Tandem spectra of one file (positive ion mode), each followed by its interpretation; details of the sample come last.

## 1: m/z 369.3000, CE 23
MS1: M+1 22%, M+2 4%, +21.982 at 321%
LARGE	369.300 [C22H41O4+ precursor]
MEDIUM	57.070 [C4H9+],127.112 [C8H15O+]
SMALL	67.054 [C5H7+],81.070 [C6H9+],99.080 [C6H11O+],109.101 [C8H13+],155.143 [C10H19O+],225.184 [C14H25O2+],327.077
-> Composition C22H41O4+; not identified further. Likely class: Fatty Acyls. Possibly formed in the source. tR 516 s.

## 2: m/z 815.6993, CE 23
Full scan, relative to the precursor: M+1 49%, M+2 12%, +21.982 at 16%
LARGE	184.073 [C5H15NO4P+]
MEDIUM	185.077
-> Lipid SM 42:1;O2 (C47H95N2O6P, [M+H]+); chains and positions are not fixed. tR 509 s.

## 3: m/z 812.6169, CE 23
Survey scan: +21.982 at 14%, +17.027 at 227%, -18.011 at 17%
LARGE	184.073 [C5H15NO4P+]
-> Ion C46H87NO8P+, likely [M+H]+ of C46H86NO8P; structure open. Likely class: Glycerophospholipids. tR 500 s.

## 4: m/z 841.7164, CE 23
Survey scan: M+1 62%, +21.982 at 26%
LARGE	184.073 [C5H15NO4P+]
-> [M+H]+ of SM 44:2;O2, C49H97N2O6P (rule-based lipid annotation). Sum composition; the individual chains are not resolved. tR 520 s.

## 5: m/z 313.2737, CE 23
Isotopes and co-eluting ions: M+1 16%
LARGE	313.273 [C19H37O3+ precursor]
SMALL	57.070 [C4H9+],71.086 [C5H11+],81.070 [C6H9+],83.085 [C6H11+],85.101 [C6H13+],95.085 [C7H11+],109.101 [C8H13+],239.236 [C16H31O+ loss of C3H6O2],257.247 [C16H33O2+ loss of C3H4O]
-> Composition C19H37O3+; not identified further. Possibly formed in the source. tR 522 s.

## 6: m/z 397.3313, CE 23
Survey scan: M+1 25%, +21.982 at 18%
LARGE	397.331 [C24H45O4+ precursor]
MEDIUM	127.112 [C8H15O+]
SMALL	57.070 [C4H9+],71.085 [C5H11+],81.070 [C6H9+],95.085 [C7H11+],99.080 [C6H11O+],137.132 [C10H17+],155.143 [C10H19O+],202.078
-> Composition C24H45O4+; not identified further. Likely class: Fatty Acyls. Possibly formed in the source. tR 511 s.

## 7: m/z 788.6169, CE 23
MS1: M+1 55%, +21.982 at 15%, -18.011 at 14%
LARGE	184.073 [C5H15NO4P+]
MEDIUM	788.612 [C44H87NO8P+ precursor]
SMALL	647.597 [C42H79O4+]
-> Composition C44H87NO8P+; not identified further. Likely class: Glycerophospholipids. tR 517 s.

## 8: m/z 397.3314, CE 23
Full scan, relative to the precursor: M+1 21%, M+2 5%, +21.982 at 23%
LARGE	397.331 [C24H45O4+ precursor]
MEDIUM	127.112 [C8H15O+],155.143 [C10H19O+]
SMALL	57.070 [C4H9+],71.086 [C5H11+],81.070 [C6H9+],85.101 [C6H13+],95.086 [C7H11+],99.080 [C6H11O+],137.132 [C10H17+]
-> Composition C24H45O4+; not identified further. Likely class: Fatty Acyls. tR 500 s.

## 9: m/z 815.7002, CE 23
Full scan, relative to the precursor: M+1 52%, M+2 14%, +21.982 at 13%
LARGE	184.073 [C5H15NO4P+]
MEDIUM	185.077,186.078
SMALL	633.579
-> [M+H]+ of SM 42:1;O2, C47H95N2O6P (rule-based lipid annotation). tR 525 s.

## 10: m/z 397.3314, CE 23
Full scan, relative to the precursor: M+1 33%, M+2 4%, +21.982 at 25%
LARGE	397.331 [C24H45O4+ precursor]
MEDIUM	127.112 [C8H15O+]
SMALL	57.070 [C4H9+],71.086 [C5H11+],81.070 [C6H9+],85.101 [C6H13+],95.086 [C7H11+],99.081 [C6H11O+],109.101 [C8H13+],155.143 [C10H19O+]
-> Composition C24H45O4+; not identified further. Likely class: Fatty Acyls. tR 521 s.

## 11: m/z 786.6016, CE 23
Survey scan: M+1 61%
LARGE	184.073 [C5H15NO4P+]
MEDIUM	786.597 [C44H85NO8P+ precursor]
-> Composition C44H85NO8P+; not identified further. Likely class: Glycerophospholipids. tR 516 s.

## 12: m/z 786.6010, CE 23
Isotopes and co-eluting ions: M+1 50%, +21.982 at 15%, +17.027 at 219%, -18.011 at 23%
LARGE	184.073 [C5H15NO4P+]
MEDIUM	645.581 [C42H77O4+],786.600 [C44H85NO8P+ precursor]
-> Composition C44H85NO8P+; not identified further. Likely class: Glycerophospholipids. tR 494 s.

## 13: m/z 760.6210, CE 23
LARGE	184.073 [C5H15NO4P+]
SMALL	619.566 [C40H75O4+]
-> Ion C43H87NO7P+, likely [M+H]+ of C43H86NO7P; structure open. Likely class: Glycerophospholipids. tR 495 s.

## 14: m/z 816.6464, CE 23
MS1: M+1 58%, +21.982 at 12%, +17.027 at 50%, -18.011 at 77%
LARGE	184.073 [C5H15NO4P+]
MEDIUM	185.077,816.645 [C46H91NO8P+ precursor]
SMALL	186.078
-> Level 3: PC 38:1 | C46H90NO8P | [M+H]+. tR 504 s.

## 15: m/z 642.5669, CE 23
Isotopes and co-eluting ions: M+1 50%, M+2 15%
LARGE	102.128,453.393 [C28H53O4+]
MEDIUM	68.964,191.107 [C12H15O2+],203.838,342.938,425.364,481.424 [C30H57O4+],498.268,503.303
-> Composition C38H76NO6+; not identified further. tR 495 s.

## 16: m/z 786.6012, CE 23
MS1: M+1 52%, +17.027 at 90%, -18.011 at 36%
LARGE	184.073 [C5H15NO4P+]
MEDIUM	606.618 [C40H80NO2+],786.599 [C44H85NO8P+ precursor]
SMALL	624.628 [C40H82NO3+]
-> Fragments are those of a phosphatidylcholine. Mass fits PC 36:2, C44H84NO8P, as [M+H]+. Sum composition; the individual chains are not resolved. tR 505 s.

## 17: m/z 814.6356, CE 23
LARGE	184.073 [C5H15NO4P+]
SMALL	185.077
-> Ion C46H89NO8P+, likely [M+H]+ of C46H88NO8P; structure open. Likely class: Glycerophospholipids. tR 517 s.

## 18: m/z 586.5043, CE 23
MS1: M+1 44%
LARGE	397.331 [C24H45O4+],425.362 [C26H49O4+]
MEDIUM	133.086,369.299 [C22H41O4+],569.426
SMALL	89.060,236.087,330.805,416.945,468.109
-> Best ion formula, uncertain: C34H68NO6+. tR 513 s.

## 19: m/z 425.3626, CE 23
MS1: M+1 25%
LARGE	425.363 [C26H49O4+ precursor]
SMALL	57.070 [C4H9+],71.086 [C5H11+],81.070 [C6H9+],85.101 [C6H13+],95.086 [C7H11+],109.101 [C8H13+],127.112 [C8H15O+],155.143 [C10H19O+],183.174 [C12H23O+]
-> Composition C26H49O4+; not identified further. Possibly formed in the source. tR 525 s.

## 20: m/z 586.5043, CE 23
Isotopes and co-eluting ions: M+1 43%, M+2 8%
LARGE	397.331 [C24H45O4+],425.363 [C26H49O4+]
MEDIUM	133.086,264.268 [C18H34N+],309.279 [C20H37O2+],369.300 [C22H41O4+]
SMALL	87.933,124.946,278.283,487.103
-> Best ion formula, uncertain: C34H68NO6+. tR 492 s.

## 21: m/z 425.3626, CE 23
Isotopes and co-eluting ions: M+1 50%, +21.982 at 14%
LARGE	425.362 [C26H49O4+ precursor]
MEDIUM	155.143 [C10H19O+]
SMALL	57.070 [C4H9+],71.086 [C5H11+],81.070 [C6H9+],95.086 [C7H11+],99.080 [C6H11O+],109.101 [C8H13+],127.112 [C8H15O+],183.174 [C12H23O+]
-> Composition C26H49O4+; not identified further. Possibly formed in the source. tR 512 s.

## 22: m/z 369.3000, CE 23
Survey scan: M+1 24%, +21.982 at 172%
LARGE	369.300 [C22H41O4+ precursor]
MEDIUM	57.070 [C4H9+],127.112 [C8H15O+]
SMALL	67.054 [C5H7+],81.070 [C6H9+],99.080 [C6H11O+],109.101 [C8H13+],155.143 [C10H19O+],202.078,225.185 [C14H25O2+]
-> Composition C22H41O4+; not identified further. Likely class: Fatty Acyls. tR 505 s.

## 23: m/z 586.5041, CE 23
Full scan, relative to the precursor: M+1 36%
LARGE	397.332 [C24H45O4+],425.363 [C26H49O4+]
MEDIUM	89.060,133.086,369.300 [C22H41O4+],569.425
SMALL	177.113,230.737,331.338,586.511
-> Best ion formula, uncertain: C34H68NO6+. tR 503 s.

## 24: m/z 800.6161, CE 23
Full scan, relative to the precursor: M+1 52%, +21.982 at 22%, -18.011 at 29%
LARGE	184.073 [C5H15NO4P+],659.597 [C43H79O4+]
SMALL	660.600
-> Composition C45H87NO8P+; not identified further. Likely class: Glycerophospholipids. tR 507 s.

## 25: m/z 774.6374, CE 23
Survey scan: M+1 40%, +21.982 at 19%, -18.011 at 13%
LARGE	184.073 [C5H15NO4P+]
-> Lipid PC O-36:1 (C44H88NO7P, [M+H]+); chains and positions are not fixed. tR 510 s.

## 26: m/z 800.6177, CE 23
LARGE	184.073 [C5H15NO4P+]
SMALL	185.077,800.617 [C45H87NO8P+ precursor]
-> Ion C45H87NO8P+, likely [M+H]+ of C45H86NO8P; structure open. Likely class: Glycerophospholipids. tR 491 s.

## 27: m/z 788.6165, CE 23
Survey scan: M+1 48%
LARGE	184.073 [C5H15NO4P+]
MEDIUM	788.616 [C44H87NO8P+ precursor]
-> Lipid: PC 36:1 (C44H86NO8P, [M+H]+). tR 506 s.

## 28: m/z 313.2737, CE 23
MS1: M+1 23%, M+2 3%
LARGE	313.274 [C19H37O3+ precursor]
SMALL	57.070 [C4H9+],71.086 [C5H11+],81.070 [C6H9+],83.086 [C6H11+],85.101 [C6H13+],95.086 [C7H11+],202.078,239.237 [C16H31O+ loss of C3H6O2],257.248 [C16H33O2+ loss of C3H4O]
-> Composition C19H37O3+; not identified further. Possibly formed in the source. tR 508 s.

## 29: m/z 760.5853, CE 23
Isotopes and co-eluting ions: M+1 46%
LARGE	184.073 [C5H15NO4P+]
MEDIUM	760.583 [C42H83NO8P+ precursor]
-> Ion C42H83NO8P+, likely [M+H]+ of C42H82NO8P; structure open. tR 503 s.

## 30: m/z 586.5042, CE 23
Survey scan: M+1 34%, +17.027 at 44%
LARGE	397.331 [C24H45O4+],425.362 [C26H49O4+]
MEDIUM	89.060,133.086,252.268 [C17H34N+],369.300 [C22H41O4+],469.427 [C32H55NO+•]
SMALL	101.990,157.184,453.694
-> Composition C34H68NO6+; not identified further. Likely class: Glycerolipids. tR 524 s.

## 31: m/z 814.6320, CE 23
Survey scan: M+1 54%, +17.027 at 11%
LARGE	184.073 [C5H15NO4P+]
MEDIUM	814.632 [C46H89NO8P+ precursor]
-> Ion C46H89NO8P+, likely [M+H]+ of C46H88NO8P; structure open. Likely class: Glycerophospholipids. tR 491 s.

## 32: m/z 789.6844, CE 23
LARGE	184.073 [C5H15NO4P+]
SMALL	185.077,605.550,648.600
-> Ion C45H94N2O6P+, likely [M+H]+ of C45H93N2O6P; structure open. Likely class: Sphingolipids. tR 515 s.

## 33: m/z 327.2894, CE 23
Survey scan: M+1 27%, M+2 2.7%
LARGE	327.289 [C20H39O3+ precursor]
SMALL	57.070 [C4H9+],71.086 [C5H11+],83.086 [C6H11+],85.101 [C6H13+],95.086 [C7H11+],97.101 [C7H13+],109.101 [C8H13+],253.253 [C17H33O+ loss of C3H6O2],271.263 [C17H35O2+ loss of C3H4O]
-> Composition C20H39O3+; not identified further. Likely class: Glycerolipids. tR 521 s.

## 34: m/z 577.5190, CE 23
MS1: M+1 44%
LARGE	577.519 [C37H69O4+ precursor]
SMALL	71.086 [C5H11+],81.070 [C6H9+],83.086 [C6H11+],85.101 [C6H13+],95.086 [C7H11+],97.101 [C7H13+],109.101 [C8H13+],239.237 [C16H31O+],265.253 [C18H33O+]
-> Composition C37H69O4+; not identified further. tR 513 s.

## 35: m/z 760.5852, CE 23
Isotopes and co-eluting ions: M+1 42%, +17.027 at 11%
LARGE	184.073 [C5H15NO4P+]
MEDIUM	760.584 [C42H83NO8P+ precursor]
SMALL	299.062,619.603 [C41H79O3+]
-> PC 34:1, C42H82NO8P, [M+H]+; phosphatidylcholine by its class-specific fragments. Only the total of carbons and double bonds is known. tR 524 s.

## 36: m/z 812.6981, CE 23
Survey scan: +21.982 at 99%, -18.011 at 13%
LARGE	184.073,264.268 [C18H34N+],632.633 [C42H82NO2+]
MEDIUM	207.998,278.284 [C19H36N+],614.623 [C42H80NO+],794.686 [C48H92NO7+ loss of H2O]
SMALL	605.550 [C39H73O4+],616.636,627.531
-> Lipid: HexCer 18:1;O2/24:0 (C48H93NO8, [M+H]+). tR 519 s.

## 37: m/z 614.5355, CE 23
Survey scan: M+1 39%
LARGE	425.363 [C26H49O4+],453.393 [C28H53O4+]
MEDIUM	357.068,359.066,369.301 [C22H41O4+],397.332 [C24H45O4+]
SMALL	301.850,318.894,481.426 [C30H57O4+],593.216
-> Ion C36H72NO6+, likely [M+NH4]+ of C36H68O6; structure open. Likely class: Glycerolipids. tR 526 s.

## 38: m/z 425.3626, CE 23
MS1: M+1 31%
LARGE	425.362 [C26H49O4+ precursor]
MEDIUM	155.143 [C10H19O+]
SMALL	57.070 [C4H9+],71.085 [C5H11+],81.070 [C6H9+],85.101 [C6H13+],95.086 [C7H11+],99.080 [C6H11O+],127.112 [C8H15O+],183.174 [C12H23O+]
-> Composition C26H49O4+; not identified further. Possibly formed in the source. tR 501 s.

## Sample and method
Organism or sample type: Homo sapiens
MS platform: Thermo Orbitrap Exploris 240
Preparation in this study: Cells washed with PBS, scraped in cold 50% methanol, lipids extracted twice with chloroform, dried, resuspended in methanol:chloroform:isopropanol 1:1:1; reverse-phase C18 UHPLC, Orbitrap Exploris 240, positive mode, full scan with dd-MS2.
Treatment: mock infection
Time: 24 hours post infection
Material: cultured fibroblast cells
Strain: HFF-hTERT fibroblasts
Run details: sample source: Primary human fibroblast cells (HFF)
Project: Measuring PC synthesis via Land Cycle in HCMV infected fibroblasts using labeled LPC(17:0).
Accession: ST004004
